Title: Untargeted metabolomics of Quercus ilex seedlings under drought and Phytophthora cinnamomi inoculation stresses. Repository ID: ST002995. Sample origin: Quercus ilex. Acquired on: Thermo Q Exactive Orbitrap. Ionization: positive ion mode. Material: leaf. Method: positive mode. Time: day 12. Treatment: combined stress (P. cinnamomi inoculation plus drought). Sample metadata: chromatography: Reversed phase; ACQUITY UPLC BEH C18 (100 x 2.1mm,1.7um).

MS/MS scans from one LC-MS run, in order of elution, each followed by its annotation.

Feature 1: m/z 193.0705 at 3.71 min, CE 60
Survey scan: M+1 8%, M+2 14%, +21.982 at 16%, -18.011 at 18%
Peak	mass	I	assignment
1	83.049	1000	C5H7O+
2	95.049	915	C6H7O+
3	111.044	726	C6H7O2+
4	69.033	575	C4H5O+
5	105.070	442
6	67.054	398	C5H7+
7	129.055	389	C6H9O3+
8	133.065	358
9	65.039	350	C5H5+
10	161.059	289
11	139.039	259	C7H7O3+
12	105.045	245
13	115.054	236
14	55.054	236	C4H7+
Annotation: Formula C7H12O6, ion [M+H]+. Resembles Quinic acid (O=C(O)C1(O)CC(O)C(O)C(O)C1) but not peak for peak; possibly an isomer.

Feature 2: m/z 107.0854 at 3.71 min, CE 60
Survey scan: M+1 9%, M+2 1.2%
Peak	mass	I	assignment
1	91.054	1000	C7H7+
2	107.085	435	precursor
3	105.070	262
4	79.054	253	C6H7+
5	65.039	174	C5H5+
6	105.044	144
7	95.049	127
8	56.965	86
9	77.038	36
10	88.953	36
11	93.037	29
12	105.093	25
13	84.045	22
14	65.997	22
Annotation: Composition C8H11+; not identified further.
Structure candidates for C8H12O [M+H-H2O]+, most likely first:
  2,5-dimethylcyclohexa-2,4-dien-1-ol, CC1=CC=C(C)C(O)C1 0.07
  1,5-dimethylcyclohexa-2,4-dien-1-ol, CC1=CC=CC(C)(O)C1 0.06
  1,4-dimethylcyclohexa-2,4-dien-1-ol, CC1=CCC(C)(O)C=C1 0.05
  other 0.82

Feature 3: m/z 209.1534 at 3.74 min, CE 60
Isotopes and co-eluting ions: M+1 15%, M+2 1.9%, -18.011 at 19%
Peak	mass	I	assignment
1	121.101	1000	C9H13+
2	95.049	946	C6H7O+
3	93.070	649	C7H9+
4	91.054	441	C7H7+
5	107.085	410	C8H11+
6	79.054	375	C6H7+
7	105.070	244	C8H9+
8	81.070	228	C6H9+
9	109.065	224	C7H9O+
10	153.091	187	C9H13O2+
11	163.148	186	C12H19+
12	55.054	185	C4H7+
13	67.054	180	C5H7+
14	133.101	162	C10H13+
Annotation: Composition C13H21O2+; not identified further.

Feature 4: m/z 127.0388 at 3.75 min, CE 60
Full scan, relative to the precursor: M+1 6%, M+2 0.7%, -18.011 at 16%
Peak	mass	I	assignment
1	109.028	1000	C6H5O2+
2	81.033	941	C5H5O+
3	127.039	652	precursor
4	69.033	354	C4H5O+
5	81.070	235
6	53.039	228	C4H5+
7	79.054	112
8	109.065	95
9	55.018	78	C3H3O+
10	99.044	73	C5H7O2+
11	71.049	63	C4H7O+
12	85.065	40
13	97.028	39
14	113.019	39
Annotation: Composition C6H7O3+; not identified further. Class: Organooxygen compounds.

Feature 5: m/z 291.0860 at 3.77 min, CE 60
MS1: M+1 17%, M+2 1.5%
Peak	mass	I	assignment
1	139.039	1000	C7H7O3+
2	123.044	980	C7H7O2+
3	147.044	266	C9H7O2+
4	91.054	151	C7H7+
5	119.049	143	C8H7O+
6	161.060	108	C10H9O2+
7	165.055	98	C9H9O3+
8	115.054	95	C9H7+
9	68.997	93	C3HO2+
10	65.039	93	C5H5+
11	111.044	85	C6H7O2+
12	207.065	78
13	95.049	76	C6H7O+
14	67.054	58	C5H7+
Annotation: Putatively epicatechin (C15H14O6, [M+H]+): Oc1cc(O)c2c(c1)OC(c1ccc(O)c(O)c1)C(O)C2 The spectrum does not separate it from 3`,4,4`,5,7-Pentahydroxyflavan (Oc1cc(O)c2c(c1)OC(c1ccc(O)c(O)c1)CC2O).

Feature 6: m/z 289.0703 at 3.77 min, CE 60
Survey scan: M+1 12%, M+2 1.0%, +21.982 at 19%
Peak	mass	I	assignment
1	123.044	1000	C7H7O2+
2	135.044	904	C8H7O2+
3	68.997	614	C3HO2+
4	139.039	432	C7H7O3+
5	111.044	363	C6H7O2+
6	65.039	350	C5H5+
7	103.054	323	C8H7+
8	111.008	312	C5H3O3+
9	201.054	264	C12H9O3+
10	95.049	240	C6H7O+
11	131.049	237	C9H7O+
12	93.033	206	C6H5O+
13	151.039	205	C8H7O3+
14	173.060	204	C11H9O2+
Annotation: C15H13O6+; most likely C15H12O6 as [M+H]+. No structure assigned.
Structure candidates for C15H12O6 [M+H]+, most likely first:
  2-(3,4-dihydroxyphenyl)-2H-chromene-3,5,7-triol, OC1=Cc2c(O)cc(O)cc2OC1c1ccc(O)c(O)c1 0.11
  O=C1Oc2cc(O)cc(O)c2CC1c1ccc(O)cc1O 0.03
  2-(2,6-dihydroxyphenyl)-5,7-dihydroxy-4H-chromen-3-one, O=C1Cc2c(O)cc(O)cc2OC1c1c(O)cccc1O 0.03
  other 0.83

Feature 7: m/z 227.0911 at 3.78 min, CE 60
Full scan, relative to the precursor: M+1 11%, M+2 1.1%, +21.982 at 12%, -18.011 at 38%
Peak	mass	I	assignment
1	107.049	1000	C7H7O+
2	119.085	732	C9H11+
3	91.054	401	C7H7+
4	117.070	205	C9H9+
5	163.075	204	C10H11O2+
6	105.070	164	C8H9+
7	79.054	110	C6H7+
8	95.049	105	C6H7O+
9	107.085	105	C8H11+
10	115.054	102	C9H7+
11	147.080	96	C10H11O+
12	105.045	92
13	93.070	91	C7H9+
14	209.081	85	C11H13O4+
Annotation: C11H15O5+; most likely C11H14O5 as [M+H]+. No structure assigned.
Structure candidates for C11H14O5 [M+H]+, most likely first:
  Genipin, COC(=O)C1=COC(O)C2C(CO)=CCC12 0.19
  other 0.81

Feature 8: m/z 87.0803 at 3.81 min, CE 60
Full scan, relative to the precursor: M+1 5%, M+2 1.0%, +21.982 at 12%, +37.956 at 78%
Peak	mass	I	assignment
1	69.070	1000	C5H9+
2	87.080	315	precursor
3	57.070	49	C4H9+
4	69.033	47
5	53.002	45
6	59.049	29
7	62.025	22
8	55.054	20
Annotation: C5H11O+; most likely C5H10O as [M+H]+. No structure assigned.
Structure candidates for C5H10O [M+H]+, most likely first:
  Cyclopentanol, OC1CCCC1 0.25
  2-Methyltetrahydrofuran, CC1CCCO1 0.05
  Isoprenol, C=C(C)CCO 0.04
  Tetrahydropyran, C1CCOCC1 0.03
  other 0.63

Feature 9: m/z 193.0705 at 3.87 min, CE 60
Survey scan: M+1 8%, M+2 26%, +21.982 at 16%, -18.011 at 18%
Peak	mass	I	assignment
1	83.049	1000	C5H7O+
2	95.049	862	C6H7O+
3	111.044	647	C6H7O2+
4	129.055	500	C6H9O3+
5	69.033	488	C4H5O+
6	67.054	363	C5H7+
7	65.038	290	C5H5+
8	105.045	279
9	55.054	198	C4H7+
10	139.039	191	C7H7O3+
11	85.028	183	C4H5O2+
12	147.065	163	C6H11O4+
13	93.033	162	C6H5O+
14	105.070	142
Annotation: Level 2: Quinic acid | C7H12O6 | [M+H]+ | O=C(O)C1(O)CC(O)C(O)C(O)C1

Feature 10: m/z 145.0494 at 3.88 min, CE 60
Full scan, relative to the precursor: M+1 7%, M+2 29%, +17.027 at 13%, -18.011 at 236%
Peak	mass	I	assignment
1	99.044	1000	C5H7O2+
2	69.033	787	C4H5O+
3	85.028	691	C4H5O2+
4	71.049	415	C4H7O+
5	127.039	357	C6H7O3+
6	55.018	291	C3H3O+
7	145.050	271	precursor
8	57.034	258	C3H5O+
9	81.034	253	C5H5O+
10	84.960	238
11	97.029	230	C5H5O2+
12	121.966	201
13	53.039	167	C4H5+
14	72.937	159
Annotation: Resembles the [M+H-H2O]+ spectrum of Monomethyl glutaric acid (COC(=O)CCCC(=O)O, m/z 129.0546); the precursor differs by +O. That gives C6H9O4+. The formula is firmer than the structure.

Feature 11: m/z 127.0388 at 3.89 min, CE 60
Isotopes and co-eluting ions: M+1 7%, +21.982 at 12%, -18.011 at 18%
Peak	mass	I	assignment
1	109.028	1000	C6H5O2+
2	81.033	908	C5H5O+
3	127.039	688	precursor
4	69.033	385	C4H5O+
5	53.039	229	C4H5+
6	67.054	171
7	81.070	139
8	85.065	96
9	55.018	64	C3H3O+
10	79.054	61
11	99.044	60	C5H7O2+
12	113.019	51
13	71.049	49	C4H7O+
14	109.065	47
Annotation: Composition C6H7O3+; not identified further. Class: Organooxygen compounds.

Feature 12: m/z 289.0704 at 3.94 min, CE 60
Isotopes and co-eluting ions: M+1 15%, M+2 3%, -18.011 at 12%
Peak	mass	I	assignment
1	135.044	1000	C8H7O2+
2	123.044	805	C7H7O2+
3	139.039	509	C7H7O3+
4	65.039	433	C5H5+
5	111.044	395	C6H7O2+
6	89.039	226	C7H5+
7	93.033	226	C6H5O+
8	151.039	184	C8H7O3+
9	95.049	183	C6H7O+
10	107.049	156	C7H7O+
11	117.033	135	C8H5O+
12	68.997	126	C3HO2+
13	67.054	116	C5H7+
14	149.023	111	C8H5O3+
Annotation: C15H13O6+; most likely C15H12O6 as [M+H]+. No structure assigned.
Structure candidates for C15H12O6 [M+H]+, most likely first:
  2-(3,4-dihydroxyphenyl)-2H-chromene-3,5,7-triol, OC1=Cc2c(O)cc(O)cc2OC1c1ccc(O)c(O)c1 0.11
  O=C1Oc2cc(O)cc(O)c2CC1c1ccc(O)cc1O 0.03
  2-(2,6-dihydroxyphenyl)-5,7-dihydroxy-4H-chromen-3-one, O=C1Cc2c(O)cc(O)cc2OC1c1c(O)cccc1O 0.03
  other 0.83

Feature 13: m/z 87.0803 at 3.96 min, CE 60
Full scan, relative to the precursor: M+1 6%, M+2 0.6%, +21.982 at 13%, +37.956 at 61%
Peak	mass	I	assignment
1	69.070	1000	C5H9+
2	87.080	312	precursor
3	53.002	71
4	57.070	63	C4H9+
5	59.049	50	C3H7O+
6	69.033	46
7	55.054	33
8	67.054	23
Annotation: C5H11O+; most likely C5H10O as [M+H]+. No structure assigned.
Structure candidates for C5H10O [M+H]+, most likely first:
  Cyclopentanol, OC1CCCC1 0.25
  2-Methyltetrahydrofuran, CC1CCCO1 0.05
  Isoprenol, C=C(C)CCO 0.04
  Tetrahydropyran, C1CCOCC1 0.03
  other 0.63

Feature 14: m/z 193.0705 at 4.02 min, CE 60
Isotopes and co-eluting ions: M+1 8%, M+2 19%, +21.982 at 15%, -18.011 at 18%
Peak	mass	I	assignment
1	83.049	1000	C5H7O+
2	95.049	806	C6H7O+
3	111.044	619	C6H7O2+
4	69.033	460	C4H5O+
5	67.054	373	C5H7+
6	129.054	361	C6H9O3+
7	65.038	357	C5H5+
8	105.070	225
9	55.054	207	C4H7+
10	105.045	194
11	85.028	188	C4H5O2+
12	161.060	167
13	139.039	166	C7H7O3+
14	93.033	155	C6H5O+
Annotation: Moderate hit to Quinic acid, C1C(O)C(O)C(O)CC1(O)C(=O)O; C7H12O6 as [M+H]+. The formula is firmer than the structure.

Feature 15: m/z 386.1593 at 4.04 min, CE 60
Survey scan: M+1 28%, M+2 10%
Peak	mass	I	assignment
1	70.065	1000	C4H8N+
2	177.054	531	C10H9O3+
3	123.044	168	C7H7O2+
4	329.102	100	C18H17O6+
5	149.060	84	C9H9O2+
6	91.054	83	C7H7+
7	147.044	79	C9H7O2+
8	68.997	65	C3HO2+
9	121.065	51	C8H9O+
10	386.159	51	precursor
11	119.049	48	C8H7O+
12	165.055	39
13	103.054	39
14	95.049	39
Annotation: Composition C21H24NO6+; not identified further. This ion alone may not settle the call.

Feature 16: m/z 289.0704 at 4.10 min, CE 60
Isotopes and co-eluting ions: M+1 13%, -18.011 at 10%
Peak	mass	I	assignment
1	135.044	1000	C8H7O2+
2	123.044	850	C7H7O2+
3	139.039	494	C7H7O3+
4	65.039	451	C5H5+
5	111.044	417	C6H7O2+
6	151.039	220	C8H7O3+
7	89.038	199	C7H5+
8	93.034	184	C6H5O+
9	95.049	170	C6H7O+
10	130.065	169
11	107.049	158	C7H7O+
12	68.997	152	C3HO2+
13	149.023	149	C8H5O3+
14	127.039	120	C6H7O3+
Annotation: C15H13O6+; most likely C15H12O6 as [M+H]+. No structure assigned.
Structure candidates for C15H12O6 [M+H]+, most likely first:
  2-(3,4-dihydroxyphenyl)-2H-chromene-3,5,7-triol, OC1=Cc2c(O)cc(O)cc2OC1c1ccc(O)c(O)c1 0.11
  O=C1Oc2cc(O)cc(O)c2CC1c1ccc(O)cc1O 0.03
  2-(2,6-dihydroxyphenyl)-5,7-dihydroxy-4H-chromen-3-one, O=C1Cc2c(O)cc(O)cc2OC1c1c(O)cccc1O 0.03
  other 0.83

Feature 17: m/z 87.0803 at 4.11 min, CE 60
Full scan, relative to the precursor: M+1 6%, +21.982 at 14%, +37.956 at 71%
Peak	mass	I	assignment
1	69.070	1000	C5H9+
2	87.080	301	precursor
3	53.002	62
4	59.049	44	C3H7O+
5	69.033	43
6	57.070	33
7	72.057	23
8	55.054	22
9	55.018	21
10	67.054	20
Annotation: C5H11O+; most likely C5H10O as [M+H]+. No structure assigned.
Structure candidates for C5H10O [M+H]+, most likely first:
  Cyclopentanol, OC1CCCC1 0.25
  2-Methyltetrahydrofuran, CC1CCCO1 0.05
  Isoprenol, C=C(C)CCO 0.04
  Tetrahydropyran, C1CCOCC1 0.03
  other 0.63

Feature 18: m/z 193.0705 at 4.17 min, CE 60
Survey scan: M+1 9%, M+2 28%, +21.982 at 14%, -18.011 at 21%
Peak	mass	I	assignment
1	83.049	1000	C5H7O+
2	95.049	751	C6H7O+
3	111.044	629	C6H7O2+
4	69.033	470	C4H5O+
5	129.055	445	C6H9O3+
6	105.070	394
7	67.054	356	C5H7+
8	65.039	354	C5H5+
9	105.045	259
10	133.065	242
11	161.059	236
12	139.039	217	C7H7O3+
13	55.054	173	C4H7+
14	79.054	172
Annotation: [M+H]+ of C7H12O6. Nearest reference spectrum Quinic acid, O=C(O)C1(O)CC(O)C(O)C(O)C1; the fit is partial, so an isomer is as likely.

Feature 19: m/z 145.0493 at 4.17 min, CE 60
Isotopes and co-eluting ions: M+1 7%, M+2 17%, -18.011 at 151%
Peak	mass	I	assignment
1	85.028	1000	C4H5O2+
2	69.033	576	C4H5O+
3	99.044	466	C5H7O2+
4	97.028	260	C5H5O2+
5	71.049	230	C4H7O+
6	127.039	227	C6H7O3+
7	81.033	225	C5H5O+
8	57.034	203	C3H5O+
9	61.028	187	C2H5O2+
10	55.018	146	C3H3O+
11	145.050	139	precursor
12	84.960	119
13	109.028	111	C6H5O2+
14	53.039	101	C4H5+
Annotation: Composition C6H9O4+; not identified further.

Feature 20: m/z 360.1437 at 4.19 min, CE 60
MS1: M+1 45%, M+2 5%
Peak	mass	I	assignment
1	123.044	1000	C7H7O2+
2	208.097	687	C11H14NO3+
3	191.070	366	C11H11O3+
4	163.075	254	C10H11O2+
5	91.054	106	C7H7+
6	190.087	93	C11H12NO2+
7	115.054	88	C9H7+
8	85.028	86	C4H5O2+
9	95.049	84	C6H7O+
10	117.070	83	C9H9+
11	67.054	76	C5H7+
12	135.080	76	C9H11O+
13	68.997	63	C3HO2+
14	145.065	62	C10H9O+
Annotation: C19H22NO6+; most likely C19H21NO6 as [M+H]+. No structure assigned.
Structure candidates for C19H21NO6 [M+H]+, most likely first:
  Oc1ccc(C2Oc3cc(O)c(C4CCCN4)c(O)c3CC2O)cc1O (in silico) 0.12
  Oc1ccc(C2Oc3c(c(O)cc(O)c3C3CCCN3)CC2O)cc1O (in silico) 0.06
  other 0.82

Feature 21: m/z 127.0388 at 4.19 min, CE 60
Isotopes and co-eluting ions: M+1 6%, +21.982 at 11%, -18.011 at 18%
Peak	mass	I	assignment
1	109.028	1000	C6H5O2+
2	81.033	973	C5H5O+
3	127.039	648	precursor
4	69.033	414	C4H5O+
5	81.070	386
6	53.039	243	C4H5+
7	79.054	172
8	109.065	141
9	97.028	119	C5H5O2+
10	71.049	98	C4H7O+
11	85.065	98
12	99.044	90	C5H7O2+
13	55.018	76	C3H3O+
14	67.054	65
Annotation: Composition C6H7O3+; not identified further.

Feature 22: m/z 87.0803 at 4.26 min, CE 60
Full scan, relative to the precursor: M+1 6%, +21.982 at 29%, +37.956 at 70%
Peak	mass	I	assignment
1	69.070	1000	C5H9+
2	87.080	274	precursor
3	53.002	54
4	59.049	43	C3H7O+
5	57.070	40	C4H9+
6	69.033	33
7	55.054	28
8	67.054	27
9	57.034	22
Annotation: Composition C5H11O+; not identified further.

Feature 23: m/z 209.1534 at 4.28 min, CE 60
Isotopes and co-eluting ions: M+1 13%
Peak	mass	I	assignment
1	55.054	1000	C4H7+
2	167.143	823	C11H19O+
3	83.085	756	C6H11+
4	83.049	723	C5H7O+
5	151.112	587	C10H15O+
6	107.085	336	C8H11+
7	109.101	321	C8H13+
8	81.070	279	C6H9+
9	209.154	233	precursor
10	67.054	223	C5H7+
11	93.070	208	C7H9+
12	121.101	206	C9H13+
13	109.065	196	C7H9O+
14	91.054	193	C7H7+
Annotation: Composition C13H21O2+; not identified further.

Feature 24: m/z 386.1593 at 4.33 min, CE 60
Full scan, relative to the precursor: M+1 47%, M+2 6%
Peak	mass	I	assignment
1	167.070	1000	C9H11O3+
2	70.065	445	C4H8N+
3	123.044	311	C7H7O2+
4	177.055	188	C10H9O3+
5	78.046	142	C6H6+•
6	91.054	84	C7H7+
7	147.044	78	C9H7O2+
8	95.049	67	C6H7O+
9	329.102	65	C18H17O6+
10	149.060	48	C9H9O2+
11	122.036	48
12	105.045	45
13	151.039	41	C8H7O3+
14	106.041	39
Annotation: Composition C21H24NO6+; not identified further. This ion alone may not settle the call.

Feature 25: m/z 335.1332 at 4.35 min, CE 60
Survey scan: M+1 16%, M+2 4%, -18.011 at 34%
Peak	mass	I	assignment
1	145.086	1000	C7H13O3+
2	71.049	842	C4H7O+
3	127.075	406	C7H11O2+
4	85.065	238	C5H9O+
5	69.033	198	C4H5O+
6	85.028	148	C4H5O2+
7	81.033	138	C5H5O+
8	113.060	137	C6H9O2+
9	131.071	131	C6H11O3+
10	67.054	126	C5H7+
11	97.028	120	C5H5O2+
12	95.049	98	C6H7O+
13	127.039	81	C6H7O3+
14	155.070	66	C8H11O3+
Annotation: Composition C14H23O9+; not identified further.

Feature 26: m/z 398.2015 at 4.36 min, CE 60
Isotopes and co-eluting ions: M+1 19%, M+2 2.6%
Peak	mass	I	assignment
1	85.028	1000	C4H5O2+
2	73.029	604	C3H5O2+
3	69.034	546	C4H5O+
4	83.050	393	C5H7O+
5	127.039	299	C6H7O3+
6	145.050	292	C6H9O4+
7	81.034	273	C5H5O+
8	97.029	256	C5H5O2+
9	57.034	254	C3H5O+
10	109.029	253	C6H5O2+
11	55.055	242	C4H7+
12	61.029	237	C2H5O2+
13	115.039	222	C5H7O3+
14	147.849	221
Annotation: C16H32NO10+; most likely C16H28O10 as [M+NH4]+. No structure assigned.

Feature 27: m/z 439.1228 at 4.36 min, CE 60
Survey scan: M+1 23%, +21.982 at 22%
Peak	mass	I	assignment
1	123.044	1000	C7H7O2+
2	139.039	372	C7H7O3+
3	179.034	254	C9H7O4+
4	147.044	197	C9H7O2+
5	233.045	194	C12H9O5+
6	95.049	156	C6H7O+
7	69.033	153	C4H5O+
8	183.029	127	C8H7O5+
9	165.054	125	C9H9O3+
10	119.049	116	C8H7O+
11	91.054	114	C7H7+
12	68.997	103	C3HO2+
13	221.045	103	C11H9O5+
14	151.039	103	C8H7O3+
Annotation: C20H23O11+; most likely C20H22O11 as [M+H]+. No structure assigned.

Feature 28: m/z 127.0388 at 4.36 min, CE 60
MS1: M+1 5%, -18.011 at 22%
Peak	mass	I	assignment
1	109.028	1000	C6H5O2+
2	81.033	910	C5H5O+
3	127.039	698	precursor
4	69.033	389	C4H5O+
5	53.039	219	C4H5+
6	85.065	210
7	81.070	166
8	97.028	88	C5H5O2+
9	71.049	83	C4H7O+
10	99.044	75	C5H7O2+
11	113.019	68
12	55.018	66	C3H3O+
13	67.054	61
14	79.054	60
Annotation: Composition C6H7O3+; not identified further.

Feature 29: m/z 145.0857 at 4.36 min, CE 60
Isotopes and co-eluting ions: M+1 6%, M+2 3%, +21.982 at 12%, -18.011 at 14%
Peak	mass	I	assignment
1	71.049	1000	C4H7O+
2	99.044	461	C5H7O2+
3	69.033	375	C4H5O+
4	85.028	341	C4H5O2+
5	85.065	292	C5H9O+
6	57.034	180	C3H5O+
7	127.039	179
8	81.033	169	C5H5O+
9	97.029	143	C5H5O2+
10	55.018	131	C3H3O+
11	53.039	94	C4H5+
12	84.960	89
13	53.003	81	C3HO+
14	130.982	69
Annotation: Composition C7H13O3+; not identified further.

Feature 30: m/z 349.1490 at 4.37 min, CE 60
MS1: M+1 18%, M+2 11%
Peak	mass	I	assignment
1	145.086	1000	C7H13O3+
2	71.049	642	C4H7O+
3	127.075	323	C7H11O2+
4	85.065	240	C5H9O+
5	81.033	208	C5H5O+
6	127.039	112	C6H7O3+
7	113.060	108	C6H9O2+
8	95.049	83	C6H7O+
9	67.054	80	C5H7+
10	109.028	79	C6H5O2+
11	85.028	71	C4H5O2+
12	131.070	66	C6H11O3+
13	69.034	61	C4H5O+
14	91.054	53	C7H7+
Annotation: Composition C15H25O9+; not identified further.

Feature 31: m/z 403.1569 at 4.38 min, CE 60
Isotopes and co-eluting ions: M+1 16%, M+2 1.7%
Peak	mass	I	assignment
1	403.157	1000	precursor
2	271.115	17	C11H20NaO6+
3	114.091	13
4	167.071	9	C9H11O3+
5	91.054	6	C7H7+
6	107.049	5	C7H7O+
7	110.891	5
8	123.044	5	C7H7O2+
9	81.033	5	C5H5O+
Annotation: C16H28NaO10+; most likely C16H28O10 as [M+Na]+. No structure assigned. This ion alone may not settle the call.

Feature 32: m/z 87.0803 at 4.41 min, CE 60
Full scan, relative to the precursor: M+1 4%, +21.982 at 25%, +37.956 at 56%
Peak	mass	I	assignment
1	69.070	1000	C5H9+
2	87.080	326	precursor
3	57.070	52	C4H9+
4	53.003	46
5	69.033	46
6	59.049	36
7	67.054	23
Annotation: C5H11O+; most likely C5H10O as [M+H]+. No structure assigned.
Structure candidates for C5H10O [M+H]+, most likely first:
  Cyclopentanol, OC1CCCC1 0.25
  2-Methyltetrahydrofuran, CC1CCCO1 0.05
  Isoprenol, C=C(C)CCO 0.04
  Tetrahydropyran, C1CCOCC1 0.03
  other 0.63

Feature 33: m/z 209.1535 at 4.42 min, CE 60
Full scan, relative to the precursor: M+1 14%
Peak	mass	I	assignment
1	121.101	1000	C9H13+
2	95.049	665	C6H7O+
3	93.070	585	C7H9+
4	107.085	365	C8H11+
5	91.054	293	C7H7+
6	55.054	270	C4H7+
7	79.054	240	C6H7+
8	167.143	227	C11H19O+
9	163.148	203	C12H19+
10	83.049	191	C5H7O+
11	105.070	186	C8H9+
12	209.153	171	precursor
13	83.085	165	C6H11+
14	151.112	156	C10H15O+
Annotation: Composition C13H21O2+; not identified further.
